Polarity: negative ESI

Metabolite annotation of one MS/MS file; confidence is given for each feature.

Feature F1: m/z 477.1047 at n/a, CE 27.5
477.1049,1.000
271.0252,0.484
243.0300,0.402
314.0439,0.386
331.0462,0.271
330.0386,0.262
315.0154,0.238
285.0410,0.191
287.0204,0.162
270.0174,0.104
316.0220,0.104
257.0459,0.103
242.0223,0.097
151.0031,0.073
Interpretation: Formula C22H22O12, ion [M-H]-. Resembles Isorhamnetin-3-O-glucoside (COc1cc(-c2oc3cc(O)cc(O)c3c(=O)c2OC2OC(CO)C(O)C(O)C2O)ccc1O) but not peak for peak; possibly an isomer.
Peak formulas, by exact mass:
477.1049 C22H21O12- (precursor)
314.0439 C16H10O7-•
285.0410 C15H9O6- (C7H12O6 lost)
257.0459 C14H9O5-
243.0300 C13H7O5-

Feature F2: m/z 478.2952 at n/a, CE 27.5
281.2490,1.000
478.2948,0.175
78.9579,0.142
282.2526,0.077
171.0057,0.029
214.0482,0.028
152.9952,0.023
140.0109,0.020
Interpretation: lysophosphatidylethanolamine; LPE 18:1; C23H46NO7P; [M-H]-.
Peak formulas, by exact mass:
478.2948 C23H45NO7P- (precursor)
281.2490 C18H33O2- (C5H12NO5P lost)

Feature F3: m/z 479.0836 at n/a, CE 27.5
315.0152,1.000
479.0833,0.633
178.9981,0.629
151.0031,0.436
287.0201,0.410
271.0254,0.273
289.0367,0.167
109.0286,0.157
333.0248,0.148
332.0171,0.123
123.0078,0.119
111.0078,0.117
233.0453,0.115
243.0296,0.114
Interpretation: Ion C21H19O13-, likely [M-H]- of C21H20O13; structure open. (p = 1.00).
Peak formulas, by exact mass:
479.0833 C21H19O13- (precursor)
333.0248 C15H9O9- (C6H10O4 lost)
332.0171 C15H8O9-•
243.0296 C13H7O5-
233.0453 C12H9O5-
109.0286 C6H5O2-

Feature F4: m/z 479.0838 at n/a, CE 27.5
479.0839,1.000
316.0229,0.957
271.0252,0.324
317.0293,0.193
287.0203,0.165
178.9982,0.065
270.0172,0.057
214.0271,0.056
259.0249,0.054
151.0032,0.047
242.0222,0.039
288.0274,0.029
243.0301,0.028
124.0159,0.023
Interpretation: Level 2: Myricetin-3-O-galactoside | C21H20O13 | [M-H]- | O=c1c(OC2OC(CO)C(O)C(O)C2O)c(-c2cc(O)c(O)c(O)c2)oc2cc(O)cc(O)c12 A positional isomer or stereoisomer could give the same spectrum.
Peak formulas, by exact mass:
479.0839 C21H19O13- (precursor)
316.0229 C15H8O8-•
259.0249 C13H7O6-
243.0301 C13H7O5-

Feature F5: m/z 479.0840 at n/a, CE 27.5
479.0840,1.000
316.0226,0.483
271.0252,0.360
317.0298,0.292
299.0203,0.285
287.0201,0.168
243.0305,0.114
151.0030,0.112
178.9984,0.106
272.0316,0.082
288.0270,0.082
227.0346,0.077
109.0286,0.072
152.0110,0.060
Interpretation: Level 3: C21H20O13 | [M-H]- | Myricetin-3-O-galactoside or isomer | O=c1c(OC2OC(CO)C(O)C(O)C2O)c(-c2cc(O)c(O)c(O)c2)oc2cc(O)cc(O)c12.
Peak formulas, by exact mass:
479.0840 C21H19O13- (precursor)
317.0298 C15H9O8- (C6H10O5 lost)
316.0226 C15H8O8-•
288.0270 C14H8O7-•
243.0305 C13H7O5-
227.0346 C13H7O4-
152.0110 C7H4O4-•
109.0286 C6H5O2-

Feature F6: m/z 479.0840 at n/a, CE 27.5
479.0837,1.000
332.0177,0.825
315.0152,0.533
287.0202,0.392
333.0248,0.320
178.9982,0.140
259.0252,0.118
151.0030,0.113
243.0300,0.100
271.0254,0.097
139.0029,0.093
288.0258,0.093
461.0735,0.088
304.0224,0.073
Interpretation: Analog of Myricitrin (CC1OC(Oc2c(-c3cc(O)c(O)c(O)c3)oc3cc(O)cc(O)c3c2=O)C(O)C(O)C1O); mass difference +15.9949, +O. 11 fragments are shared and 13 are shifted. So [M-H]- of C21H20O13. The formula is firmer than the structure.
Peak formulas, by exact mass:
479.0837 C21H19O13- (precursor)
333.0248 C15H9O9- (C6H10O4 lost)
332.0177 C15H8O9-•
259.0252 C13H7O6-
243.0300 C13H7O5-

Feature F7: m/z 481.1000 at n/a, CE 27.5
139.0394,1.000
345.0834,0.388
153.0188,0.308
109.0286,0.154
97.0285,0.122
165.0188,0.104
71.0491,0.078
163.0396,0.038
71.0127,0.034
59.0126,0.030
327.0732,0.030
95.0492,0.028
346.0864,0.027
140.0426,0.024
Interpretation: Ion C21H21O13-, likely [M-H]- of C21H22O13; structure open. (p = 1.00).
Peak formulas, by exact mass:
345.0834 C14H17O10- (C7H4O3 lost)
165.0188 C8H5O4-
153.0188 C7H5O4-
139.0394 C7H7O3-
109.0286 C6H5O2-

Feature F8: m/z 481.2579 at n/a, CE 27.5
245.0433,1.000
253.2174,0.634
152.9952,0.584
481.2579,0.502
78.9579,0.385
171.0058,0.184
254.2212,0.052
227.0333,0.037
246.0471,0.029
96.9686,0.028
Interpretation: lysophosphatidylglycerol; LPG 16:1; C22H43O9P; [M-H]-.
Peak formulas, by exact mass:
481.2579 C22H42O9P- (precursor)
253.2174 C16H29O2-
245.0433 C6H14O8P-
171.0058 C3H8O6P-
152.9952 C3H6O5P-

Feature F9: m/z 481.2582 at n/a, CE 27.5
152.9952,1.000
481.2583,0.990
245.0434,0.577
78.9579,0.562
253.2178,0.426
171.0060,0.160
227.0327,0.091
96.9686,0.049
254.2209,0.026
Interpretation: lysophosphatidylglycerol; LPG 16:1; C22H43O9P; [M-H]-.
Peak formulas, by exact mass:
481.2583 C22H42O9P- (precursor)
253.2178 C16H29O2-
245.0434 C6H14O8P-
227.0327 C6H12O7P-
171.0060 C3H8O6P-
152.9952 C3H6O5P-

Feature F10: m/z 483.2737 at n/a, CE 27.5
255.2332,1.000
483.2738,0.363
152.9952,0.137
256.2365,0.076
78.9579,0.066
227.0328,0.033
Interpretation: Fragments are those of a lysophosphatidylglycerol. Mass fits LPG 16:0, C22H45O9P, as [M-H]-.
Peak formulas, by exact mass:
483.2738 C22H44O9P- (precursor)
255.2332 C16H31O2-
152.9952 C3H6O5P-

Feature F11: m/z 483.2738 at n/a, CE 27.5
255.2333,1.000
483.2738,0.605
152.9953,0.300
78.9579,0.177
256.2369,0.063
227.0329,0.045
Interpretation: Level 3: LPG 16:0 | C22H45O9P | [M-H]-.
Peak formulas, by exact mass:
483.2738 C22H44O9P- (precursor)
255.2333 C16H31O2-
227.0329 C6H12O7P-
152.9953 C3H6O5P-

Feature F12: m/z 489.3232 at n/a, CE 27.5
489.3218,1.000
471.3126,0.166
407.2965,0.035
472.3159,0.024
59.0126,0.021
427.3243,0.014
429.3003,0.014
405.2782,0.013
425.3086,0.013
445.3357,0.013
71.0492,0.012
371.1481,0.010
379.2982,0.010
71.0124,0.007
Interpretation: Ion formula C29H45O6-; adduct and structure open. (p = 0.93).
Peak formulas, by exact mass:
489.3218 C29H45O6- (precursor)
471.3126 C29H43O5- (H2O lost)
429.3003 C27H41O4- (C2H4O2 lost)
407.2965 C28H39O2- (CH6O4 lost)

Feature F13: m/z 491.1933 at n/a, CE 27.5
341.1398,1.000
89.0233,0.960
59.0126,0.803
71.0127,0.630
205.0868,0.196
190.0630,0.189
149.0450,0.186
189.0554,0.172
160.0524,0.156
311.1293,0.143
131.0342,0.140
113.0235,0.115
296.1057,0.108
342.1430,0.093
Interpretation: Ion C25H31O10-, likely [M-H]- of C25H32O10; structure open. (p = 0.99).
Peak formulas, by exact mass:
341.1398 C20H21O5- (C5H10O5 lost)
311.1293 C19H19O4- (C6H12O6 lost)
296.1057 C18H16O4-•
205.0868 C12H13O3-
190.0630 C11H10O3-•
189.0554 C11H9O3-
160.0524 C10H8O2-•
149.0450 C5H9O5-
131.0342 C5H7O4-
113.0235 C5H5O3-

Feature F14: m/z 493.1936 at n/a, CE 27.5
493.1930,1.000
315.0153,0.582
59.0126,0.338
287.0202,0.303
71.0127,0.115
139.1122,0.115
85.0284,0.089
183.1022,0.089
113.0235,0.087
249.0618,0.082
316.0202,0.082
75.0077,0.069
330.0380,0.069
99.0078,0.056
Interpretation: Best formula C21H25F3N8O3 as [M-H]-; not identified further.

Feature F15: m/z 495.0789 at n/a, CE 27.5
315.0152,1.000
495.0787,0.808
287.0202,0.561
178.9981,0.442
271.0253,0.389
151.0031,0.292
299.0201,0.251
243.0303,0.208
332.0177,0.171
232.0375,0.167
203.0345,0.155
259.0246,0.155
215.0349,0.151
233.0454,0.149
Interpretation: Ion C21H19O14-, likely [M-H]- of C21H20O14; structure open. (p = 0.99).
Peak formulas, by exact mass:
495.0787 C21H19O14- (precursor)
332.0177 C15H8O9-•
259.0246 C13H7O6-
243.0303 C13H7O5-
233.0454 C12H9O5-
232.0375 C12H8O5-•
215.0349 C12H7O4-
203.0345 C11H7O4-

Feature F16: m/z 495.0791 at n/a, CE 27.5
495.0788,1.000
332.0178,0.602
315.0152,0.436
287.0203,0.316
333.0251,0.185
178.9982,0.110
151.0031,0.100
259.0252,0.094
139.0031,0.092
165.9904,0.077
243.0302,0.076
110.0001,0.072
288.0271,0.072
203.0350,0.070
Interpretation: Ion C21H19O14-, likely [M-H]- of C21H20O14; structure open. (p = 0.94).
Peak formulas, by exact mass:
495.0788 C21H19O14- (precursor)
333.0251 C15H9O9- (C6H10O5 lost)
332.0178 C15H8O9-•
288.0271 C14H8O7-•
259.0252 C13H7O6-
243.0302 C13H7O5-
203.0350 C11H7O4-

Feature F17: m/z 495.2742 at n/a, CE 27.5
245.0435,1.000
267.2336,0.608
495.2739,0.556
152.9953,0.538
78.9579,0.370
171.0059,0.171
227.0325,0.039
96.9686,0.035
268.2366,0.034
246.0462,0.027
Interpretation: Lipid: LPG 17:1 (C23H45O9P, [M-H]-).
Peak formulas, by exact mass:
495.2739 C23H44O9P- (precursor)
267.2336 C17H31O2-
245.0435 C6H14O8P-
171.0059 C3H8O6P-
152.9953 C3H6O5P-

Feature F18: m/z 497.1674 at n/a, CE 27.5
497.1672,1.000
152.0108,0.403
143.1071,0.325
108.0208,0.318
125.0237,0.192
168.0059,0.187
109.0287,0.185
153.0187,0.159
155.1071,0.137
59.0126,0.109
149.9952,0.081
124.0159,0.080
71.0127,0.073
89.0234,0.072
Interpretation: Ion C23H29O12-, likely [M-H]- of C23H30O12; structure open. (p = 0.95).
Peak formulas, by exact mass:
497.1672 C23H29O12- (precursor)
168.0059 C7H4O5-•
155.1071 C9H15O2-
153.0187 C7H5O4-
152.0108 C7H4O4-•
143.1071 C8H15O2-
125.0237 C6H5O3-
124.0159 C6H4O3-•
109.0287 C6H5O2-
108.0208 C6H4O2-•

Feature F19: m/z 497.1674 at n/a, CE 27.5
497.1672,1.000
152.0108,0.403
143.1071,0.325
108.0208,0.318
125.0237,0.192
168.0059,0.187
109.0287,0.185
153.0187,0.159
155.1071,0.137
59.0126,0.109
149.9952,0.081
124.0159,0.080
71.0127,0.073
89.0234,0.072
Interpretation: Ion C23H29O12-, likely [M-H]- of C23H30O12; structure open. (p = 0.95).
Peak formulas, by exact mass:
497.1672 C23H29O12- (precursor)
168.0059 C7H4O5-•
155.1071 C9H15O2-
153.0187 C7H5O4-
152.0108 C7H4O4-•
143.1071 C8H15O2-
125.0237 C6H5O3-
124.0159 C6H4O3-•
109.0287 C6H5O2-
108.0208 C6H4O2-•

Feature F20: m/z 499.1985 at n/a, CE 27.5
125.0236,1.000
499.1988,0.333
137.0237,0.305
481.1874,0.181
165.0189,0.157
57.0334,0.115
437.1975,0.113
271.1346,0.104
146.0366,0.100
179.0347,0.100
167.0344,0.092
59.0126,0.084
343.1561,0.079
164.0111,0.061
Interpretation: Ion C27H31O9-, likely [M-H]- of C27H32O9; structure open. (p = 0.97).
Peak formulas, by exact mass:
499.1988 C27H31O9- (precursor)
481.1874 C27H29O8- (H2O lost)
437.1975 C26H29O6- (CH2O3 lost)
343.1561 C20H23O5- (C7H8O4 lost)
271.1346 C17H19O3-
179.0347 C9H7O4-
167.0344 C8H7O4-
165.0189 C8H5O4-
146.0366 C9H6O2-•
137.0237 C7H5O3-
125.0236 C6H5O3-

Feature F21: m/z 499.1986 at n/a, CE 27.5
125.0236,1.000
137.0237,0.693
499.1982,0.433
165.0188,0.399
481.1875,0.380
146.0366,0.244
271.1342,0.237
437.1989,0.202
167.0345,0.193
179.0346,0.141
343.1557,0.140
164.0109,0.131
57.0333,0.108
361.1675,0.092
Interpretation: Ion C27H31O9-, likely [M-H]- of C27H32O9; structure open. (p = 0.97).
Peak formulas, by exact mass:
499.1982 C27H31O9- (precursor)
481.1875 C27H29O8- (H2O lost)
343.1557 C20H23O5- (C7H8O4 lost)
271.1342 C17H19O3-
179.0346 C9H7O4-
167.0345 C8H7O4-
165.0188 C8H5O4-
146.0366 C9H6O2-•
137.0237 C7H5O3-
125.0236 C6H5O3-

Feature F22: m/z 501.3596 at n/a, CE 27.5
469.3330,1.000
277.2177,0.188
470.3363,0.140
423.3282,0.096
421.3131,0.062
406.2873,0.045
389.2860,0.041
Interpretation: Ion C31H49O5-, likely [M-H]- of C31H50O5; structure open. Likely class: Prenol lipids. (p = 0.97).
Peak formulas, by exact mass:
469.3330 C30H45O4- (CH4O lost)
423.3282 C29H43O2- (C2H6O3 lost)
389.2860 C28H37O- (C3H12O4 lost)
277.2177 C18H29O2-

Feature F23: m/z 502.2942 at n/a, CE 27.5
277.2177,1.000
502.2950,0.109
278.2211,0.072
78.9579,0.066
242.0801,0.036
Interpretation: Ion C25H45NO7P-, likely [M-H]- of C25H46NO7P; structure open. (p = 0.99).
Peak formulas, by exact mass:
502.2950 C25H45NO7P- (precursor)
277.2177 C18H29O2-
Ranked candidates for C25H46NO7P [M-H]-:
CCC=CCC=CCC=CCCCCCCCC(=O)OCC(O)COP(=O)(O)OCCN(C)C, p=43%
something else, p=57%

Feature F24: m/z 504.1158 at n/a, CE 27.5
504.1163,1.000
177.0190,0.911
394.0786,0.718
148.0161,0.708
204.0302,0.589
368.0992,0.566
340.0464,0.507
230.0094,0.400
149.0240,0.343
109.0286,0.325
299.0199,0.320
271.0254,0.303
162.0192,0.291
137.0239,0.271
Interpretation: Ion C23H22NO12-, likely [M-H]- of C23H23NO12; structure open. (p = 0.94).
Peak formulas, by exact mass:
504.1163 C23H22NO12- (precursor)
394.0786 C17H16NO10- (C6H6O2 lost)
368.0992 C16H18NO9- (C7H4O3 lost)
340.0464 C17H10NO7- (C6H12O5 lost)
204.0302 C10H6NO4-
177.0190 C9H5O4-
149.0240 C8H5O3-
137.0239 C7H5O3-
109.0286 C6H5O2-

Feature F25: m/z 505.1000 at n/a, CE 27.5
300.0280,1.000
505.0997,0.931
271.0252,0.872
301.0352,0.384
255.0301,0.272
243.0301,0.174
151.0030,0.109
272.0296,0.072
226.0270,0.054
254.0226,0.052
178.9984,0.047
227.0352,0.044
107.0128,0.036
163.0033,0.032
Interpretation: C23H22O13, seen as [M-H]-. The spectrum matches Quercetin-3-O-glucosyl-6''-acetate, CC(=O)OCC1OC(Oc2c(-c3ccc(O)c(O)c3)oc3cc(O)cc(O)c3c2=O)C(O)C(O)C1O (MSI level 2). Regioisomers cannot be ruled out by MS2.
Peak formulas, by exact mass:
505.0997 C23H21O13- (precursor)
301.0352 C15H9O7-
300.0280 C15H8O7-•
243.0301 C13H7O5-
227.0352 C13H7O4-

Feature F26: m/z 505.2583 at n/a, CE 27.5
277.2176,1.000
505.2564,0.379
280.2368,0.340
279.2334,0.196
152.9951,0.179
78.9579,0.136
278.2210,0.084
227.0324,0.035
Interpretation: Lipid: LPG 18:3 (C24H43O9P, [M-H]-).
Peak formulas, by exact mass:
505.2564 C24H42O9P- (precursor)
279.2334 C18H31O2-
277.2176 C18H29O2-
152.9951 C3H6O5P-

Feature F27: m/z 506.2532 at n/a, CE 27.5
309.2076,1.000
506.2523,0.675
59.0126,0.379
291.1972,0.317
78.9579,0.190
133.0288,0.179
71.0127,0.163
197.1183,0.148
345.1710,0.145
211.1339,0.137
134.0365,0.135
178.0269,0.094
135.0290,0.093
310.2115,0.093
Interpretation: Ion C23H41NO9P-, likely [M-H]- of C23H42NO9P; structure open. Likely class: Glycerophospholipids. (p = 0.94).
Peak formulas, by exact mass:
506.2523 C23H41NO9P- (precursor)
345.1710 C20H25O5- (C3H16NO4P lost)
309.2076 C18H29O4- (C5H12NO5P lost)
291.1972 C18H27O3-
211.1339 C12H19O3-
197.1183 C11H17O3-
178.0269 C5H9NO4P-
135.0290 C4H7O5-
134.0365 C8H6O2-•
133.0288 C8H5O2-

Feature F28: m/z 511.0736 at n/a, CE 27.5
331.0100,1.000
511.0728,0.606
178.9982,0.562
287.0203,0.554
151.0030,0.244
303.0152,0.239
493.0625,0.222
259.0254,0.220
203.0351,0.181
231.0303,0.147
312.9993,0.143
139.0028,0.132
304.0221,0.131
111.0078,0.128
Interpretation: Ion C21H19O15-, likely [M-H]- of C21H20O15; structure open. (p = 0.99).
Peak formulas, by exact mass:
511.0728 C21H19O15- (precursor)
493.0625 C21H17O14- (H2O lost)
304.0221 C14H8O8-•
259.0254 C13H7O6-
231.0303 C12H7O5-
203.0351 C11H7O4-

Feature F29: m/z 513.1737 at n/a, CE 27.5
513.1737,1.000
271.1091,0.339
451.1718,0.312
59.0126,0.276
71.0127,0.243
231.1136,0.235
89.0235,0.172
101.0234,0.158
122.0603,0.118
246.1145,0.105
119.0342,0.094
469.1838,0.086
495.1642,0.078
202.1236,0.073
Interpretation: Ion C22H29N2O12-, likely [M-H]- of C22H30N2O12; structure open. (p = 0.92).
Peak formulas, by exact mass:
513.1737 C22H29N2O12- (precursor)
469.1838 C21H29N2O10- (CO2 lost)
451.1718 C21H27N2O9- (CH2O3 lost)
271.1091 C15H15N2O3-
246.1145 C14H16NO3-
231.1136 C13H15N2O2-
202.1236 C13H16NO-
122.0603 C7H8NO-
119.0342 C4H7O4-

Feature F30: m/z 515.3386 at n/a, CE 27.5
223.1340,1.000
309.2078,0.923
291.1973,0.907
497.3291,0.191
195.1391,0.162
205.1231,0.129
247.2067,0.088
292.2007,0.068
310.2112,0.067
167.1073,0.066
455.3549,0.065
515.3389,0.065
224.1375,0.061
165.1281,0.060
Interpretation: Ion formula C31H47O6-; adduct and structure open. (p = 0.91).
Peak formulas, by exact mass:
515.3389 C31H47O6- (precursor)
497.3291 C31H45O5- (H2O lost)
309.2078 C18H29O4-
291.1973 C18H27O3-
247.2067 C17H27O-
223.1340 C13H19O3-
205.1231 C13H17O2-
195.1391 C12H19O2-
167.1073 C10H15O2-
165.1281 C11H17O-

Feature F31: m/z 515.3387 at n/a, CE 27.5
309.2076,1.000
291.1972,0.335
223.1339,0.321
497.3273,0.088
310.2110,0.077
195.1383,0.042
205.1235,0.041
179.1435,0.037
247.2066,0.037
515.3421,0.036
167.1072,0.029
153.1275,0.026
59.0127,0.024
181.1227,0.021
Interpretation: Ion formula C31H47O6-; adduct and structure open. (p = 0.91).
Peak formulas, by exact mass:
515.3421 C31H47O6- (precursor)
497.3273 C31H45O5- (H2O lost)
309.2076 C18H29O4-
291.1972 C18H27O3-
223.1339 C13H19O3-
205.1235 C13H17O2-
195.1383 C12H19O2-

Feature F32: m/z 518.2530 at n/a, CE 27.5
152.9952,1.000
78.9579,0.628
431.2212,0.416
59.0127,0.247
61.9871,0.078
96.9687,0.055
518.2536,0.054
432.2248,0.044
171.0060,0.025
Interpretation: Lipid LPS 18:3 (C24H42NO9P, [M-H]-); chains and positions are not fixed. (p = 0.91).
Peak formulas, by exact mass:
518.2536 C24H41NO9P- (precursor)
431.2212 C21H36O7P- (C3H5NO2 lost)
152.9952 C3H6O5P-

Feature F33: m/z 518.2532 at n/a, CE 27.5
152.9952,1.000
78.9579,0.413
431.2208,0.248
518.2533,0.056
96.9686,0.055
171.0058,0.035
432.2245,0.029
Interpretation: Lipid LPS 18:3 (C24H42NO9P, [M-H]-); chains and positions are not fixed. (p = 0.94).
Peak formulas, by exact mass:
518.2533 C24H41NO9P- (precursor)
431.2208 C21H36O7P- (C3H5NO2 lost)
152.9952 C3H6O5P-
